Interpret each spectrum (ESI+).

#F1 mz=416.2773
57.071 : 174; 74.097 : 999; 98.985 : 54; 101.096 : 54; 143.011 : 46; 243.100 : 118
The ion is C18H43NO7P+. Class: Organic phosphoric acids and derivatives. Eluted at 446 s.
Fragment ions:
- 57.071 C4H9+
- 98.985 H4O4P+
- 101.096 C6H13O+
- 143.011 C2H8O5P+
- 243.100 C8H20O6P+ loss of C10H23NO

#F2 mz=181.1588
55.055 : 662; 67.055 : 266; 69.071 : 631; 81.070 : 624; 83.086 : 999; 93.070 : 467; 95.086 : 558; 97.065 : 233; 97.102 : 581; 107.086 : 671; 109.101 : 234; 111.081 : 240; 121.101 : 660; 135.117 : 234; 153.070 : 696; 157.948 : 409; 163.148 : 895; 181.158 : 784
The ion is C12H21O+. Eluted at 449 s.
Fragment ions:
- 55.055 C4H7+ loss of C8H14O
- 67.055 C5H7+ loss of C7H14O
- 69.071 C5H9+ loss of C7H12O
- 81.070 C6H9+ loss of C6H12O
- 83.086 C6H11+ loss of C6H10O
- 93.070 C7H9+ loss of C5H12O
- 95.086 C7H11+ loss of C5H10O
- 97.065 C6H9O+ loss of C6H12
- 97.102 C7H13+ loss of C5H8O
- 107.086 C8H11+ loss of C4H10O
- 109.101 C8H13+ loss of C4H8O
- 111.081 C7H11O+ loss of C5H10
- 121.101 C9H13+ loss of C3H8O
- 135.117 C10H15+ loss of C2H6O
- 163.148 C12H19+ loss of H2O
- 181.158 C12H21O+ precursor

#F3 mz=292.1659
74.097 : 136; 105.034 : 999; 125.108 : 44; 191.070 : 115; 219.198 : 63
Ion C15H22N3O3+, likely [M+NH4]+ of C15H18N2O3; structure open. Eluted at 450 s.
Fragment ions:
- 74.097 C4H12N+
- 105.034 C7H5O+ loss of C8H17N3O2
- 125.108 C7H13N2+ loss of C8H9NO3

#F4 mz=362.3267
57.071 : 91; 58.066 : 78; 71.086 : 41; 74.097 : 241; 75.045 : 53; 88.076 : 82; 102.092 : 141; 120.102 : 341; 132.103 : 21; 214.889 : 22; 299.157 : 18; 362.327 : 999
The ion is C20H44NO4+. Class: Organonitrogen compounds. Eluted at 462 s.
Fragment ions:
- 57.071 C4H9+
- 58.066 C3H8N+
- 71.086 C5H11+
- 74.097 C4H12N+
- 75.045 C3H7O2+
- 88.076 C4H10NO+
- 102.092 C5H12NO+
- 120.102 C5H14NO2+
- 132.103 C6H14NO2+
- 362.327 C20H44NO4+ precursor

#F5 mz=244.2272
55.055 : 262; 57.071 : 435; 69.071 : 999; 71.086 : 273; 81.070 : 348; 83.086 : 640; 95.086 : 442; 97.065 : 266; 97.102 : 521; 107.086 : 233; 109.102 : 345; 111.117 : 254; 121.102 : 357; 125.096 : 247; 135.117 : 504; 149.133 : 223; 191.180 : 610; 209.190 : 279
Ion C14H30NO2+, likely [M+H]+ of C14H29NO2; structure open. Class: Fatty Acyls. Eluted at 463 s.
Fragment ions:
- 55.055 C4H7+ loss of C10H23NO2
- 57.071 C4H9+ loss of C10H21NO2
- 69.071 C5H9+ loss of C9H21NO2
- 71.086 C5H11+ loss of C9H19NO2
- 81.070 C6H9+ loss of C8H21NO2
- 83.086 C6H11+ loss of C8H19NO2
- 95.086 C7H11+ loss of C7H19NO2
- 97.065 C6H9O+ loss of C8H21NO
- 97.102 C7H13+ loss of C7H17NO2
- 107.086 C8H11+ loss of C6H19NO2
- 109.102 C8H13+ loss of C6H17NO2
- 111.117 C8H15+ loss of C6H15NO2
- 121.102 C9H13+ loss of C5H17NO2
- 125.096 C8H13O+ loss of C6H17NO
- 149.133 C11H17+ loss of C3H13NO2
- 191.180 C14H23+ loss of 2 H2O + NH3
- 209.190 C14H25O+ loss of H2O + NH3

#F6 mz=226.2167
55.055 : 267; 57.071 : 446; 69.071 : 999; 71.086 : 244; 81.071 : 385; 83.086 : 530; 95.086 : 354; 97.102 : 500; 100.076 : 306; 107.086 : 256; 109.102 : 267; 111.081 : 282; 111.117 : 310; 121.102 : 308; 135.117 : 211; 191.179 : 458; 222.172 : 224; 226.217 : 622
The ion is C14H28NO+. Class: Fatty Acyls. Eluted at 463 s.
Fragment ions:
- 55.055 C4H7+ loss of C10H21NO
- 57.071 C4H9+ loss of C10H19NO
- 69.071 C5H9+ loss of C9H19NO
- 71.086 C5H11+ loss of C9H17NO
- 81.071 C6H9+ loss of C8H19NO
- 83.086 C6H11+ loss of C8H17NO
- 95.086 C7H11+ loss of C7H17NO
- 97.102 C7H13+ loss of C7H15NO
- 100.076 C5H10NO+ loss of C9H18
- 107.086 C8H11+ loss of C6H17NO
- 109.102 C8H13+ loss of C6H15NO
- 111.081 C7H11O+ loss of C7H17N
- 111.117 C8H15+ loss of C6H13NO
- 121.102 C9H13+ loss of C5H15NO
- 191.179 C14H23+ loss of H2O + NH3
- 226.217 C14H28NO+ precursor

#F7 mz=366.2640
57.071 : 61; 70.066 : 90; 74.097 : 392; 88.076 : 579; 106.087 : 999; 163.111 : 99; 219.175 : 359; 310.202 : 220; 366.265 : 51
Ion C21H36NO4+, likely [M+H]+ of C21H35NO4; structure open. Class: Benzene and substituted derivatives. Eluted at 480 s.
Fragment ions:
- 57.071 C4H9+
- 70.066 C4H8N+
- 74.097 C4H12N+
- 88.076 C4H10NO+
- 106.087 C4H12NO2+
- 163.111 C11H15O+
- 219.175 C15H23O+ loss of C6H13NO3
- 310.202 C17H28NO4+ loss of C4H8
- 366.265 C21H36NO4+ precursor
Ranked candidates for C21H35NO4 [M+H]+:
- CC(C)(C)c1cc(CCC(=O)N(CCO)CCO)cc(C(C)(C)C)c1O (0.45)
- other (0.55)

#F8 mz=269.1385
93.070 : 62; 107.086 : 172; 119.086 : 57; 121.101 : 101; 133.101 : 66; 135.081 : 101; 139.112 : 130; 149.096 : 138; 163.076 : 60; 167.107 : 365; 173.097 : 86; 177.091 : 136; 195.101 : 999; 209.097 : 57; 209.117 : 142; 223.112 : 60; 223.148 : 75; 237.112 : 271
Ion C14H21O5+, likely [M+H]+ of C14H20O5; structure open. Eluted at 498 s.
Fragment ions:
- 93.070 C7H9+ loss of C7H12O5
- 107.086 C8H11+ loss of C6H10O5
- 119.086 C9H11+ loss of C5H10O5
- 121.101 C9H13+ loss of C5H8O5
- 133.101 C10H13+ loss of C4H8O5
- 135.081 C9H11O+ loss of C5H10O4
- 139.112 C9H15O+ loss of C5H6O4
- 149.096 C10H13O+ loss of C4H8O4
- 163.076 C10H11O2+ loss of C4H10O3
- 167.107 C10H15O2+ loss of C4H6O3
- 173.097 C12H13O+ loss of C2H8O4
- 177.091 C11H13O2+ loss of C3H8O3
- 195.101 C11H15O3+ loss of C3H6O2
- 209.117 C12H17O3+ loss of C2H4O2
- 237.112 C13H17O4+ loss of CH4O

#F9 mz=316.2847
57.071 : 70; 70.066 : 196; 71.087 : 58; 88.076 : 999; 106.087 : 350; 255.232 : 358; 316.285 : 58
Ion C18H38NO3+, likely [M+H]+ of C18H37NO3; structure open. Class: Fatty Acyls. Eluted at 508 s.
Fragment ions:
- 57.071 C4H9+
- 70.066 C4H8N+
- 71.087 C5H11+
- 88.076 C4H10NO+
- 106.087 C4H12NO2+
- 255.232 C16H31O2+ loss of C2H7NO
- 316.285 C18H38NO3+ precursor
Ranked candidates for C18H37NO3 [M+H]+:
- N,N-bis(2-hydroxyethyl)tetradecanamide, CCCCCCCCCCCCCC(=O)N(CCO)CCO (0.59)
- other (0.41)

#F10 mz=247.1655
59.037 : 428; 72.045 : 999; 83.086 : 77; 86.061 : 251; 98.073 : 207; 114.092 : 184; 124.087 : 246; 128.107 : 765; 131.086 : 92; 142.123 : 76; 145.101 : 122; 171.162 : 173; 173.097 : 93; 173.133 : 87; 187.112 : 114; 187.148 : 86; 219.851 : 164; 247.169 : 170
Ion C11H23N2O4+, likely [M+H]+ of C11H22N2O4; structure open. Eluted at 512 s.
Fragment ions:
- 72.045 C3H6NO+ loss of C8H17NO3
- 83.086 C6H11+ loss of C5H12N2O4
- 86.061 C4H8NO+ loss of C7H15NO3
- 114.092 C6H12NO+ loss of C5H11NO3
- 128.107 C7H14NO+ loss of C4H9NO3
- 131.086 C10H11+ loss of CH12N2O4
- 142.123 C8H16NO+ loss of C3H7NO3
Ranked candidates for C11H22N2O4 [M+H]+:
- NC(=O)CCCCCCCCCCO[N+](=O)[O-] (in silico) (0.10)
- other (0.90)

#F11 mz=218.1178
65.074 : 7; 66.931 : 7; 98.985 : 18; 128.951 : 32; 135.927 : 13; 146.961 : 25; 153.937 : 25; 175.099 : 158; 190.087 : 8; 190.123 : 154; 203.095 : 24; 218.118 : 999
The ion is C13H16NO2+. Eluted at 528 s.
Fragment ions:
- 175.099 C11H13NO+•
- 190.087 C11H12NO2+ loss of C2H4
- 190.123 C12H16NO+ loss of CO
- 203.095 C12H13NO2+•
- 218.118 C13H16NO2+ precursor
Ranked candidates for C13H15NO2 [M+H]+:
- 7-methoxy-1,2,4-trimethylindole-3-carbaldehyde, COc1ccc(C)c2c(C=O)c(C)n(C)c12 (0.06)
- 5-methoxy-1,2,7-trimethylindole-3-carbaldehyde, COc1cc(C)c2c(c1)c(C=O)c(C)n2C (0.04)
- other (0.90)

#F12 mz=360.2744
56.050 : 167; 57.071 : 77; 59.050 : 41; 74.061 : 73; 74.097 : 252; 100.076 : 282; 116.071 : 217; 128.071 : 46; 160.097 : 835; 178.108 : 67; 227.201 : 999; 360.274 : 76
Ion C19H38NO5+, likely [M+H]+ of C19H37NO5; structure open. Eluted at 532 s.
Fragment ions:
- 56.050 C3H6N+
- 57.071 C4H9+
- 59.050 C3H7O+
- 74.061 C3H8NO+
- 74.097 C4H12N+
- 100.076 C5H10NO+
- 116.071 C5H10NO2+
- 128.071 C6H10NO2+
- 160.097 C7H14NO3+
- 178.108 C7H16NO4+ loss of C12H22O
- 227.201 C14H27O2+ loss of C5H11NO3
- 360.274 C19H38NO5+ precursor

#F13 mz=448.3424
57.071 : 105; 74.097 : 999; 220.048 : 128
The ion is C27H46NO4+. Class: Benzodioxoles. Eluted at 535 s.
Fragment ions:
- 57.071 C4H9+
- 74.097 C4H12N+

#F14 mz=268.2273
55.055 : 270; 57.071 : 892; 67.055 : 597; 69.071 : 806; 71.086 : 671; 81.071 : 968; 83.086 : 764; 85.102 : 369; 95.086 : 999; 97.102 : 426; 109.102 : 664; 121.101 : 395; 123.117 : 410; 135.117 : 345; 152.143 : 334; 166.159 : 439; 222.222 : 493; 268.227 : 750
The ion is C16H30NO2+. Eluted at 536 s.
Fragment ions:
- 55.055 C4H7+
- 57.071 C4H9+
- 67.055 C5H7+
- 69.071 C5H9+ loss of C11H21NO2
- 71.086 C5H11+ loss of C11H19NO2
- 81.071 C6H9+ loss of C10H21NO2
- 83.086 C6H11+ loss of C10H19NO2
- 85.102 C6H13+ loss of C10H17NO2
- 95.086 C7H11+ loss of C9H19NO2
- 97.102 C7H13+ loss of C9H17NO2
- 109.102 C8H13+ loss of C8H17NO2
- 121.101 C9H13+ loss of C7H17NO2
- 123.117 C9H15+ loss of C7H15NO2
- 135.117 C10H15+ loss of C6H15NO2
- 152.143 C10H18N+ loss of C6H12O2
- 166.159 C11H20N+ loss of C5H10O2
- 222.222 C15H28N+ loss of CH2O2
- 268.227 C16H30NO2+ precursor
Ranked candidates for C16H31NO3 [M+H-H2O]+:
- Gly-C14:0, CCCCCCCCCCCCCC(=O)NCC(=O)O (0.20)
- other (0.80)

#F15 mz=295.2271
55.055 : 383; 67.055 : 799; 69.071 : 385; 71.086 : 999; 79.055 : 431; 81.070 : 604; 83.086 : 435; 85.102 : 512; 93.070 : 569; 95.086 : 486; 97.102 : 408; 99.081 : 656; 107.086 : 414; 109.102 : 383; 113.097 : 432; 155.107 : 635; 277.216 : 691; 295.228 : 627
The ion is C18H31O3+. Eluted at 547 s.
Fragment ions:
- 55.055 C4H7+
- 67.055 C5H7+
- 69.071 C5H9+
- 71.086 C5H11+
- 79.055 C6H7+
- 81.070 C6H9+
- 83.086 C6H11+
- 85.102 C6H13+
- 93.070 C7H9+
- 95.086 C7H11+
- 97.102 C7H13+ loss of C11H18O3
- 99.081 C6H11O+ loss of C12H20O2
- 107.086 C8H11+ loss of C10H20O3
- 109.102 C8H13+ loss of C10H18O3
- 113.097 C7H13O+ loss of C11H18O2
- 155.107 C9H15O2+ loss of C9H16O
- 277.216 C18H29O2+ loss of H2O
- 295.228 C18H31O3+ precursor

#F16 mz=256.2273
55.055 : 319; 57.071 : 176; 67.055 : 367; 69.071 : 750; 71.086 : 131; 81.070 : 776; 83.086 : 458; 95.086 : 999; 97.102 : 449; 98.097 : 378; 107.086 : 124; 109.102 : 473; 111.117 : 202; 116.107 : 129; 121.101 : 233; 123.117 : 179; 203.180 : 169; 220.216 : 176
The ion is C15H30NO2+. Eluted at 548 s.
Fragment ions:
- 55.055 C4H7+
- 57.071 C4H9+ loss of C11H21NO2
- 67.055 C5H7+ loss of C10H23NO2
- 69.071 C5H9+ loss of C10H21NO2
- 71.086 C5H11+ loss of C10H19NO2
- 81.070 C6H9+ loss of C9H21NO2
- 83.086 C6H11+ loss of C9H19NO2
- 95.086 C7H11+ loss of C8H19NO2
- 97.102 C7H13+ loss of C8H17NO2
- 107.086 C8H11+ loss of C7H19NO2
- 109.102 C8H13+ loss of C7H17NO2
- 111.117 C8H15+ loss of C7H15NO2
- 121.101 C9H13+ loss of C6H17NO2
- 123.117 C9H15+ loss of C6H15NO2
- 203.180 C15H23+ loss of 2 H2O + NH3

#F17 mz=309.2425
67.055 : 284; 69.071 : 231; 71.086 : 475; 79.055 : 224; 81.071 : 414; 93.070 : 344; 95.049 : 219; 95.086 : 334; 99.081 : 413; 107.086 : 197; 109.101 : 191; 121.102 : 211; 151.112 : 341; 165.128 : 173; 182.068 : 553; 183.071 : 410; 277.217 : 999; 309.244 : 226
The ion is C19H33O3+. Eluted at 548 s.
Fragment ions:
- 67.055 C5H7+
- 69.071 C5H9+
- 71.086 C5H11+
- 79.055 C6H7+
- 81.071 C6H9+
- 93.070 C7H9+
- 95.049 C6H7O+
- 95.086 C7H11+
- 99.081 C6H11O+
- 107.086 C8H11+
- 109.101 C8H13+
- 121.102 C9H13+ loss of C10H20O3
- 151.112 C10H15O+ loss of C9H18O2
- 165.128 C11H17O+ loss of C8H16O2
- 277.217 C18H29O2+ loss of CH4O
- 309.244 C19H33O3+ precursor

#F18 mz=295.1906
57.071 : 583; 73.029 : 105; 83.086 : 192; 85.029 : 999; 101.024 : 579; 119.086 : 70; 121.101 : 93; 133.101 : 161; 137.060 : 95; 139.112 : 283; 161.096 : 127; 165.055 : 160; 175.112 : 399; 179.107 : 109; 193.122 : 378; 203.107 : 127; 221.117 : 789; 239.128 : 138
The ion is C17H27O4+. Eluted at 549 s.
Fragment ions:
- 57.071 C4H9+
- 73.029 C3H5O2+
- 83.086 C6H11+
- 85.029 C4H5O2+
- 101.024 C4H5O3+ loss of C13H22O
- 119.086 C9H11+ loss of C8H16O4
- 121.101 C9H13+ loss of C8H14O4
- 133.101 C10H13+ loss of C7H14O4
- 137.060 C8H9O2+ loss of C9H18O2
- 139.112 C9H15O+ loss of C8H12O3
- 161.096 C11H13O+ loss of C6H14O3
- 165.055 C9H9O3+ loss of C8H18O
- 175.112 C12H15O+ loss of C5H12O3
- 179.107 C11H15O2+ loss of C6H12O2
- 193.122 C12H17O2+ loss of C5H10O2
- 221.117 C13H17O3+ loss of C4H10O

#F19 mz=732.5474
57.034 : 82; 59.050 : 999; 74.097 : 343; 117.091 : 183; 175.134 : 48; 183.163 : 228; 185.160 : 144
The ion is C36H78NO13+. Class: Organooxygen compounds. Eluted at 564 s.
Fragment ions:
- 57.034 C3H5O+
- 59.050 C3H7O+
- 117.091 C6H13O2+
- 175.134 C9H19O3+

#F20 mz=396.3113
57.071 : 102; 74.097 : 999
The ion is C23H42NO4+. Eluted at 565 s.
Fragment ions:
- 57.071 C4H9+
- 74.097 C4H12N+

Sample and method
Source given for the study: environmental samples
Mass spectrometer: Q Exactive HF
Preparation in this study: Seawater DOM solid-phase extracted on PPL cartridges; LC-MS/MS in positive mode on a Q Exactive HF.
Run details: material: seawater dissolved organic matter; setting: ocean cast 12; method: LC-MS/MS positive mode, Q Exactive HF; extract: PPL solid-phase extraction
Dataset: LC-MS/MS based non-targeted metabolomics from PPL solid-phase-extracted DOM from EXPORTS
Tags: DOM, LC-MS/MS
